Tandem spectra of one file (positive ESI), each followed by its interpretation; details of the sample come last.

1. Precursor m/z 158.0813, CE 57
51.023 11 C4H3+
53.039 29 C4H5+
56.050 17 C3H6N+
70.066 6 C4H8N+
77.039 13 C6H5+
84.045 71 C4H6NO+
95.049 100 C6H7O+
98.097 16
105.045 36
112.076 76 C6H10NO+
112.112 10
130.086 6 C6H12NO2+
141.000 34
158.081 95 precursor
Best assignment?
Ion formula C7H12NO3+; adduct and structure open. tR 78 s.

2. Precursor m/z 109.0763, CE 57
54.034 1 C3H4N+
68.050 4 C4H6N+
82.066 5 C5H8N+
109.076 100 precursor
Best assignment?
Ion formula C6H9N2+; adduct and structure open. tR 79 s.

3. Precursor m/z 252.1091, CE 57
73.029 2 C3H5O2+
92.025 2 C4H2N3+
117.055 5
119.035 8 C5H3N4+
136.062 100 C5H6N5+
137.046 4 C5H5N4O+
252.108 11 precursor
Identity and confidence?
C10H13N5O3, seen as [M+H]+. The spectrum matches Deoxyadenosine, Nc1ncnc2c1ncn2C1CC(O)C(CO)O1 (MSI level 2). Could also be cordycepin (Nc1ncnc2c1ncn2C1OC(CO)CC1O). (Nucleosides, nucleotides, and analogues / Purine nucleosides). tR 79 s.

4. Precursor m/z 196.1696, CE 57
55.018 1 C3H3O+
55.055 5 C4H7+
67.055 6 C5H7+
69.070 2 C5H9+
70.066 2 C4H8N+
79.055 3 C6H7+
81.070 6 C6H9+
83.086 1 C6H11+
84.045 4 C4H6NO+
84.081 1 C5H10N+
91.055 1 C7H7+
93.070 1 C7H9+
95.086 4 C7H11+
196.170 100 precursor
Which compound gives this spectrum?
Likely formula C12H21NO ([M+H]+, ion C12H22NO+). tR 79 s.
Candidates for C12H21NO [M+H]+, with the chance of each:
5-[(E)-oct-1-enyl]pyrrolidin-2-one, CCCCCCC=CC1CCC(=O)N1: 0.16
not listed: 0.84

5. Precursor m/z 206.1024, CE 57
56.050 18 C3H6N+
57.058 4
72.081 7 C4H10N+
82.066 22 C5H8N+
100.076 100 C5H10NO+
102.055 19 C4H8NO2+
114.091 5 C6H12NO+
128.071 5 C6H10NO2+
142.086 8 C7H12NO2+
146.081 39 C6H12NO3+
160.097 49 C7H14NO3+
170.081 4
188.092 9 C8H14NO4+
206.102 26 precursor
Which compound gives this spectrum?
Likely formula C8H15NO5 ([M+H]+, ion C8H16NO5+). Likely class: Carboxylic acids and derivatives. tR 81 s.
Candidates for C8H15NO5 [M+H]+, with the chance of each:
COC(=O)C(C)NC(C(=O)O)C(C)O (in silico): 0.07
CC(CC(=O)O)NC(C(=O)O)C(C)O (in silico): 0.03
not listed: 0.90

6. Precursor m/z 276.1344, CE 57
56.050 6 C3H6N+
84.045 41 C4H6NO+
91.054 8 C7H7+
93.070 3
95.049 2
103.054 23 C8H7+
120.081 100 C8H10N+
186.091 6 C12H12NO+
231.113 32 C13H15N2O2+
259.108 85 C14H15N2O3+
276.134 6 precursor
What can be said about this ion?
Ion formula C14H18N3O3+; adduct and structure open. Likely class: Carboxylic acids and derivatives. tR 81 s.
Candidates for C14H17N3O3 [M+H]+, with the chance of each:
Cyclo(S-Phe-S-Gln), NC(=O)CCC1NC(=O)C(Cc2ccccc2)NC1=O: 0.30
not listed: 0.70

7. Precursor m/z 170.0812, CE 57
53.039 2 C4H5+
61.029 3
79.055 3 C6H7+
80.050 14 C5H6N+
81.058 5
96.045 2 C5H6NO+
106.065 3 C7H8N+
108.045 13
109.053 16 C6H7NO+•
110.060 16 C6H8NO+
122.060 3
134.060 33 C8H8NO+
152.071 56 C8H10NO2+
170.081 100 precursor
Annotation?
Level 3: related to the [M+H]+ ion of Ginkgotoxin, COCc1c(CO)cnc(C)c1O, with -CH2 (-14.0157 Da). 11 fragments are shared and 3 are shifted. So [M+H]+ of C8H11NO3. Most simply one CH2 fewer (demethylated form or lower homolog), position undetermined. Treat the relationship as a lead only. tR 81 s.

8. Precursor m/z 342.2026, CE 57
55.055 12 C4H7+
56.050 7 C3H6N+
69.070 11 C5H9+
72.081 100 C4H10N+
84.045 55 C4H6NO+
85.040 3
86.097 64 C5H12N+
118.086 87 C5H12NO2+
129.066 12 C5H9N2O2+
132.102 8 C6H14NO2+
183.112 4
197.129 41 C10H17N2O2+
211.108 3
225.124 9 C11H17N2O3+
Which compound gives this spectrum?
Ion formula C16H28N3O5+; adduct and structure open. Likely class: Polypeptides. tR 81 s.
Candidates, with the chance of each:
Glu-Ile-Val, CCC(C)C(NC(=O)C(N)CCC(=O)O)C(=O)NC(C(=O)O)C(C)C as [M+H-H2O]+: 0.11
CCC(C)C(NC(=O)C1CCC(=O)N1)C(=O)NC(C(=O)O)C(C)C as [M+H]+ (in silico): 0.09
not listed: 0.80

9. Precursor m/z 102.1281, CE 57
56.050 10
57.071 1
58.066 7 C3H8N+
60.081 46 C3H10N+
72.081 3 C4H10N+
74.061 2
74.097 9 C4H12N+
84.045 2
86.031 1
91.020 1
102.128 100 precursor
Identity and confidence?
Ion formula C6H16N+; adduct and structure open. Likely class: Organonitrogen compounds. tR 82 s.

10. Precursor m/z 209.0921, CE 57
56.050 4
70.066 100 C4H8N+
84.045 35 C4H6NO+
103.055 7 C8H7+
120.081 24 C8H10N+
125.071 4 C6H9N2O+
166.087 5 C9H12NO2+
181.097 23 C9H13N2O2+
199.086 4
209.092 15 precursor
Identity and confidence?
Ion formula C10H13N2O3+; adduct and structure open. Likely class: Carboxylic acids and derivatives. tR 82 s.

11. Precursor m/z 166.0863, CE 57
70.066 2
79.055 3
83.061 8
91.055 3
93.070 3
95.050 3
103.055 23 C8H7+
120.081 100 C8H10N+ phenylalanine immonium
124.087 82
125.071 4
131.049 2
166.086 3 precursor
What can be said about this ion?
Best structure, with high confidence: Phenylalanine, NC(Cc1ccccc1)C(=O)O (C9H11NO2, [M+H]+). Likely class: Carboxylic acids and derivatives. tR 82 s.
Candidates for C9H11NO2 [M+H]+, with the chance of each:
Phenylalanine, NC(Cc1ccccc1)C(=O)O: 0.92
not listed: 0.08

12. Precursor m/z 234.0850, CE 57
104.922 1
114.066 13 C4H8N3O+
120.081 1 C8H10N+
234.084 100 precursor
Which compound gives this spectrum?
Likely formula C9H13N3O3 ([M+Na]+, ion C9H13N3NaO3+). Likely class: Carboxylic acids and derivatives. This ion alone may not settle the call. tR 82 s.

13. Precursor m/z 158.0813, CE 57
51.024 2
53.039 5 C4H5+
56.050 13 C3H6N+
70.066 5 C4H8N+
77.039 3
84.045 69 C4H6NO+
95.050 17 C6H7O+
105.045 7
112.076 81 C6H10NO+
112.112 2
130.050 2
130.086 4 C6H12NO2+
141.001 6
158.081 100 precursor
Best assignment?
Ion formula C7H12NO3+; adduct and structure open. tR 83 s.

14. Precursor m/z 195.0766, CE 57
70.066 51 C4H8N+
125.071 100 C6H9N2O+
153.066 18 C7H9N2O2+
171.076 2
195.076 18 precursor
What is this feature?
Ion formula C9H11N2O3+; adduct and structure open. tR 83 s.

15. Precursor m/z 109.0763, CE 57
54.034 2
68.050 2
81.045 74 C4H5N2+
82.066 2
109.076 100 precursor
What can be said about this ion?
Ion formula C6H9N2+; adduct and structure open. tR 83 s.

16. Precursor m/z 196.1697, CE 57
55.055 5 C4H7+
56.050 1 C3H6N+
67.055 6 C5H7+
69.070 2 C5H9+
70.066 3 C4H8N+
79.055 3 C6H7+
81.070 5 C6H9+
83.086 1 C6H11+
84.045 4 C4H6NO+
91.055 1 C7H7+
93.071 1 C7H9+
95.086 4 C7H11+
126.075 2
196.170 100 precursor
Best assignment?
Likely formula C12H21NO ([M+H]+, ion C12H22NO+). tR 83 s.
Candidates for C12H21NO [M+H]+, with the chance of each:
5-[(E)-oct-1-enyl]pyrrolidin-2-one, CCCCCCC=CC1CCC(=O)N1: 0.16
not listed: 0.84

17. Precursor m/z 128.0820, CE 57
55.055 11 C4H7+
57.045 50 C2H5N2+
58.066 6 C3H8N+
63.972 6
82.065 21
83.994 7
100.087 17 C4H10N3+
128.082 100 precursor
What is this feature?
Ion formula C5H10N3O+; adduct and structure open. tR 84 s.
Candidates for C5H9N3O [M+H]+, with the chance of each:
2-imino-1,5-dimethylimidazolidin-4-one, CC1C(=O)NC(=N)N1C: 0.08
2-imino-1,3-dimethylimidazolidin-4-one, CN1CC(=O)N(C)C1=N: 0.06
5-methyl-2-methyliminoimidazolidin-4-one, CN=C1NC(=O)C(C)N1: 0.05
not listed: 0.81

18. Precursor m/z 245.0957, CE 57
58.066 5 C3H8N+
70.066 52 C4H8N+
84.045 9 C4H6NO+
86.060 6 C4H8NO+
86.097 4 C5H12N+
98.060 2
125.071 53 C6H9N2O+
128.107 8 C7H14NO+
142.123 3
153.066 6 C7H9N2O2+
153.102 10 C8H13N2O+
181.097 100 C9H13N2O2+
227.085 8 C10H15N2O2S+
245.096 45 precursor
What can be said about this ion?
Likely formula C10H16N2O3S ([M+H]+, ion C10H17N2O3S+). tR 85 s.
Candidates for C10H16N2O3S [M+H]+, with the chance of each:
Cyclo(L-Pro-OMet), C[S+]([O-])CCC1NC(=O)C2CCCN2C1=O: 0.49
not listed: 0.51

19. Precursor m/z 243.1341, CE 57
84.045 8 C4H6NO+
86.097 9 C5H12N+
121.076 7 C7H9N2+
133.076 5 C8H9N2+
135.092 9 C8H11N2+
147.092 11 C9H11N2+
161.108 9 C10H13N2+
165.102 11 C9H13N2O+
177.103 5 C10H13N2O+
189.102 11 C11H13N2O+
197.129 5 C10H17N2O2+
207.113 13 C11H15N2O2+
225.124 15 C11H17N2O3+
243.134 100 precursor
What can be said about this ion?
Likely formula C11H18N2O4 ([M+H]+, ion C11H19N2O4+). tR 85 s.
Candidates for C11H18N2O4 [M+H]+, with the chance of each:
CC(O)Cc1cncc(CC(O)C(O)CO)n1 (in silico): 0.06
CC(O)Cc1cnc(CC(O)C(O)CO)cn1 (in silico): 0.03
Cc1nc(CC(O)CO)cnc1CC(O)CO (in silico): 0.03
not listed: 0.88

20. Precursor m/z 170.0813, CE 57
61.029 3
79.055 2 C6H7+
80.050 16 C5H6N+
81.058 3
82.066 3 C5H8N+
95.049 2 C6H7O+
106.065 3 C7H8N+
108.045 11
109.053 17 C6H7NO+•
110.060 15 C6H8NO+
122.060 4
134.060 30 C8H8NO+
152.071 53 C8H10NO2+
170.081 100 precursor
Identity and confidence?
Level 3: related to the [M+H]+ ion of Ginkgotoxin, COCc1c(CO)cnc(C)c1O, with -CH2 (-14.0157 Da). 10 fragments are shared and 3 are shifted. That gives C8H11NO3 ([M+H]+). Treat the relationship as a lead only. tR 86 s.

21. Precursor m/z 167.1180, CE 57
59.050 12 C3H7O+
70.066 3 C4H8N+
82.065 4 C5H8N+
104.058 2
109.076 24 C6H9N2+
121.076 4 C7H9N2+
121.084 8
123.092 28 C7H11N2+
124.087 2
125.071 2 C6H9N2O+
125.091 6
139.086 3 C7H11N2O+
149.107 4 C9H13N2+
167.118 100 precursor
Annotation?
Ion formula C9H15N2O+; adduct and structure open. tR 86 s.

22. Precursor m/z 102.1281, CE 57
56.050 6
57.071 2
58.066 6 C3H8N+
60.081 47 C3H10N+
72.081 2
74.061 2
74.097 9 C4H12N+
102.128 100 precursor
Best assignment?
Ion formula C6H16N+; adduct and structure open. Likely class: Organonitrogen compounds. tR 86 s.

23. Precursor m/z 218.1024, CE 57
69.034 31 C4H5O+
70.066 9 C4H8N+
82.066 5 C5H8N+
86.061 100 C4H8NO+
87.045 19 C4H7O2+
98.060 20 C5H8NO+
126.092 30 C7H12NO+
136.076 5 C8H10NO+
148.076 5
154.086 30 C8H12NO2+
164.053 6
172.097 4 C8H14NO3+
200.092 85 C9H14NO4+
218.103 25 precursor
Best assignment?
Likely formula C9H15NO5 ([M+H]+, ion C9H16NO5+). tR 87 s.

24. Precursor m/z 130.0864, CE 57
56.050 3
70.066 100 C4H8N+
82.065 7 C5H8N+
84.045 12 C4H6NO+
84.081 12 C5H10N+
86.097 5 C5H12N+
94.066 3
95.050 2
95.086 2
112.076 3
130.087 23 precursor
What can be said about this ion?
Ion formula C6H12NO2+; adduct and structure open. tR 87 s.
Candidates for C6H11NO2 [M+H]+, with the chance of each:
O=C(O)CC1CCCN1: 0.11
not listed: 0.89

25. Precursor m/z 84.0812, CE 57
53.892 1
56.050 16 C3H6N+
58.042 2
67.055 2 C5H7+
69.058 2
73.884 2
82.066 2
84.081 100 precursor
Which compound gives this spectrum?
Ion formula C5H10N+; adduct and structure open. tR 87 s.
Candidates, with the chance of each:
Prolinol, OCC1CCCN1 as [M+H-H2O]+: 0.13
piperidin-3-ol, OC1CCCNC1 as [M+H-H2O]+: 0.10
Tetrahydropyridine, C1=CNCCC1 as [M+H]+: 0.05
not listed: 0.72

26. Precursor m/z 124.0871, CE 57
66.034 1 C4H4N+
80.050 1 C5H6N+
83.061 16 C4H7N2+
96.045 2
107.061 3 C6H7N2+
124.087 100 precursor
Best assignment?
Ion formula C6H10N3+; adduct and structure open. tR 87 s.

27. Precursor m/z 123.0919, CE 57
55.055 2 C4H7+
56.050 1 C3H6N+
66.034 1 C4H4N+
67.042 1
80.050 3 C5H6N+
81.058 1
82.066 2 C5H8N+
83.061 1 C4H7N2+
95.061 1 C5H7N2+
96.045 1
96.081 1 C6H10N+
107.061 1 C6H7N2+
108.069 9 C6H8N2+•
123.092 100 precursor
Identity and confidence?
Ion formula C7H11N2+; adduct and structure open. Likely class: Diazines. tR 87 s.

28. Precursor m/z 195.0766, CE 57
70.066 49 C4H8N+
125.071 100 C6H9N2O+
153.066 18 C7H9N2O2+
195.077 17 precursor
Best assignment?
Ion formula C9H11N2O3+; adduct and structure open. tR 87 s.

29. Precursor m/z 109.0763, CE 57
54.034 3
81.045 100 C4H5N2+
109.076 97 precursor
What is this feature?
Ion formula C6H9N2+; adduct and structure open. tR 88 s.
Candidates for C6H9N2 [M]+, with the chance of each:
1-ethylpyrazin-1-ium, CC[n+]1ccncc1: 0.11
not listed: 0.89

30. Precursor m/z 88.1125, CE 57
60.081 5 C3H10N+
70.066 9
71.086 65 C5H11+
88.113 100 precursor
Identity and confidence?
Ion formula C5H14N+; adduct and structure open. Likely class: Organonitrogen compounds. tR 88 s.

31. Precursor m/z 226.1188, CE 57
56.050 3
70.066 100 C4H8N+
84.045 38 C4H6NO+
98.061 3
125.071 4
181.097 24 C9H13N2O2+
209.092 65 C10H13N2O3+
226.120 22 precursor
Best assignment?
Likely formula C10H15N3O3 ([M+H]+, ion C10H16N3O3+). Likely class: Carboxylic acids and derivatives. tR 88 s.
Candidates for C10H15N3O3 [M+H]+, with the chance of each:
NC(=O)CCC1NC(=O)C2CCCN2C1=O (in silico): 0.20
NC(=O)C1CCC(=O)N2CCCC2C(=O)N1: 0.04
NC(=O)C1CCCN1C(=O)C1CCC(=O)N1: 0.03
not listed: 0.73

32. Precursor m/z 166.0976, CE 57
79.055 2
83.061 10 C4H7N2+
91.055 3
93.071 2
95.050 3
103.055 16
107.061 2
120.081 74
123.079 3
124.087 100 C6H10N3+
125.071 6 C6H9N2O+
131.050 2
166.098 38 precursor
Which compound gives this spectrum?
Likely formula C8H11N3O ([M+H]+, ion C8H12N3O+). tR 89 s.

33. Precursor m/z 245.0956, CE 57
70.066 54 C4H8N+
84.045 10 C4H6NO+
125.071 66 C6H9N2O+
153.066 7 C7H9N2O2+
153.102 11 C8H13N2O+
181.097 100 C9H13N2O2+
227.085 8 C10H15N2O2S+
245.095 49 precursor
Which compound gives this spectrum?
Likely formula C10H16N2O3S ([M+H]+, ion C10H17N2O3S+). tR 89 s.
Candidates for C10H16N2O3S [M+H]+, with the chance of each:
Cyclo(L-Pro-OMet), C[S+]([O-])CCC1NC(=O)C2CCCN2C1=O: 0.49
not listed: 0.51

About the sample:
Instrument: Thermo Q Exactive HF hybrid Orbitrap
Dose: 20 µM
Treatment: Tolterodinetartrate
Material: bacterial growth medium
Run type: medium control
Medium: Brain Heart Infusion
Run details: sample source: bacterial growth media
Project: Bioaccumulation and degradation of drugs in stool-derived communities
